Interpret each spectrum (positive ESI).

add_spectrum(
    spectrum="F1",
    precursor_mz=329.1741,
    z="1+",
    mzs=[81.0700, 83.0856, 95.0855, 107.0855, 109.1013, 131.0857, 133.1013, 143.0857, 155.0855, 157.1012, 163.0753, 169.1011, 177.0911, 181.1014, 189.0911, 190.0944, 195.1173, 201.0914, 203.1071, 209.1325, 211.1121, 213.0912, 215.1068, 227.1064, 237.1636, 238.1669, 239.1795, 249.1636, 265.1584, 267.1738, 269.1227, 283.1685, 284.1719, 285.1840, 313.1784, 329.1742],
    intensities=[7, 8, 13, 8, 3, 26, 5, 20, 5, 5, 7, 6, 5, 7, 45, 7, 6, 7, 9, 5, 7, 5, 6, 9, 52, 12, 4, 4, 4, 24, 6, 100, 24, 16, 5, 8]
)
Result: The ion is C20H25O4+. RT 3.5 min.
Annotated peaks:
  m/z 329.1742 C20H25O4+ (precursor)
  m/z 285.1840 C19H25O2+ (CO2 lost)
  m/z 283.1685 C19H23O2+ (CH2O2 lost)
  m/z 267.1738 C19H23O+ (CH2O3 lost)
  m/z 265.1584 C19H21O+ (CH2O2 + H2O lost)
  m/z 237.1636 C18H21+ (C2H4O4 lost)
  m/z 227.1064 C15H15O2+
  m/z 215.1068 C14H15O2+
  m/z 213.0912 C14H13O2+
  m/z 211.1121 C15H15O+
  m/z 209.1325 C16H17+
  m/z 203.1071 C13H15O2+
  m/z 201.0914 C13H13O2+
  m/z 195.1173 C15H15+
  m/z 189.0911 C12H13O2+
  m/z 181.1014 C14H13+
  m/z 177.0911 C11H13O2+
  m/z 169.1011 C13H13+
  m/z 163.0753 C10H11O2+
  m/z 157.1012 C12H13+
  m/z 155.0855 C12H11+
  m/z 143.0857 C11H11+
  m/z 133.1013 C10H13+
  m/z 131.0857 C10H11+
  m/z 107.0855 C8H11+
  m/z 95.0855 C7H11+
  m/z 83.0856 C6H11+
  m/z 81.0700 C6H9+

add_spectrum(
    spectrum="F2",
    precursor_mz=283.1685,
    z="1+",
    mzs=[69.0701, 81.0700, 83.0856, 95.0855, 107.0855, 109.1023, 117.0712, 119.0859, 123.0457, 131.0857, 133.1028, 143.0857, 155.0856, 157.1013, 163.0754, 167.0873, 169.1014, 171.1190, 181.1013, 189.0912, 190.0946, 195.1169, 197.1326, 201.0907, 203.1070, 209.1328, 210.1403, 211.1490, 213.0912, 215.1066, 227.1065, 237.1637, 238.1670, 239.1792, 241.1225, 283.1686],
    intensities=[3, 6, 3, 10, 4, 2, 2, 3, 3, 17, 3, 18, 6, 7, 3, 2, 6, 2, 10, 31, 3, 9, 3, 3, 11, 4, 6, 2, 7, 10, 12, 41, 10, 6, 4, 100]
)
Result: The ion is C19H23O2+. RT 3.5 min.
Annotated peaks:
  m/z 283.1686 C19H23O2+ (precursor)
  m/z 241.1225 C16H17O2+ (C3H6 lost)
  m/z 239.1792 C18H23+ (CO2 lost)
  m/z 237.1637 C18H21+ (CH2O2 lost)
  m/z 227.1065 C15H15O2+ (C4H8 lost)
  m/z 215.1066 C14H15O2+ (C5H8 lost)
  m/z 213.0912 C14H13O2+ (C5H10 lost)
  m/z 211.1490 C16H19+ (C3H4O2 lost)
  m/z 210.1403 C16H18+•
  m/z 209.1328 C16H17+ (C3H6O2 lost)
  m/z 203.1070 C13H15O2+ (C6H8 lost)
  m/z 201.0907 C13H13O2+ (C6H10 lost)
  m/z 197.1326 C15H17+ (C4H6O2 lost)
  m/z 195.1169 C15H15+ (C4H8O2 lost)
  m/z 189.0912 C12H13O2+ (C7H10 lost)
  m/z 181.1013 C14H13+
  m/z 169.1014 C13H13+
  m/z 163.0754 C10H11O2+
  m/z 157.1013 C12H13+
  m/z 155.0856 C12H11+
  m/z 143.0857 C11H11+
  m/z 131.0857 C10H11+
  m/z 119.0859 C9H11+
  m/z 117.0712 C9H9+
  m/z 109.1023 C8H13+
  m/z 107.0855 C8H11+
  m/z 95.0855 C7H11+
  m/z 83.0856 C6H11+
  m/z 81.0700 C6H9+
  m/z 69.0701 C5H9+

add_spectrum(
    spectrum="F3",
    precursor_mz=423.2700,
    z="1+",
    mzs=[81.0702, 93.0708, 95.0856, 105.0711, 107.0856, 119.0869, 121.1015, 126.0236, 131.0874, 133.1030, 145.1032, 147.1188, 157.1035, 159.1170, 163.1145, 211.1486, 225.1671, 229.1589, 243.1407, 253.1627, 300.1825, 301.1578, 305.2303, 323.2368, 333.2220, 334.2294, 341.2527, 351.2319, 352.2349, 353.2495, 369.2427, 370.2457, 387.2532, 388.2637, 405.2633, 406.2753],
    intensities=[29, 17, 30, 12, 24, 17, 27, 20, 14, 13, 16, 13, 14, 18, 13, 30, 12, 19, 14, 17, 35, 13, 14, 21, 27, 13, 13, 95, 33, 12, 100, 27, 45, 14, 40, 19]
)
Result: C24H39O6+; most likely C24H38O6 as [M+H]+. No structure assigned. Class: Steroids and steroid derivatives. RT 3.5 min.
Annotated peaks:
  m/z 405.2633 C24H37O5+ (H2O lost)
  m/z 388.2637 C24H36O4+•
  m/z 387.2532 C24H35O4+ (2 H2O lost)
  m/z 369.2427 C24H33O3+ (3 H2O lost)
  m/z 351.2319 C24H31O2+ (H8O4 lost)
  m/z 334.2294 C24H30O+•
  m/z 333.2220 C24H29O+ (H10O5 lost)
  m/z 323.2368 C23H31O+
  m/z 305.2303 C16H33O5+
  m/z 229.1589 C16H21O+
  m/z 211.1486 C16H19+
  m/z 159.1170 C12H15+
  m/z 121.1015 C9H13+
  m/z 107.0856 C8H11+
  m/z 105.0711 C8H9+
  m/z 95.0856 C7H11+
  m/z 93.0708 C7H9+
  m/z 81.0702 C6H9+
Chance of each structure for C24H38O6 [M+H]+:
  CC(CCC(=O)O)C1CCC2C3C(O)CC4CC(O)CCC4(C)C3C(=O)C(O)C12C, p=0.22
  CC(CCC(=O)O)C1CCC2C3C(=O)C(O)C4CC(O)CCC4(C)C3CC(O)C12C, p=0.12
  other, p=0.66

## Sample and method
Species: Mus musculus
Instrument: Q Exactive
Run details: treatment: air (control); material: feces; health: healthy; method: RPLC positive mode Q Exactive; medium: high-fat diet; genotype: Ldlr knockout; time: age 10.5 weeks
Title: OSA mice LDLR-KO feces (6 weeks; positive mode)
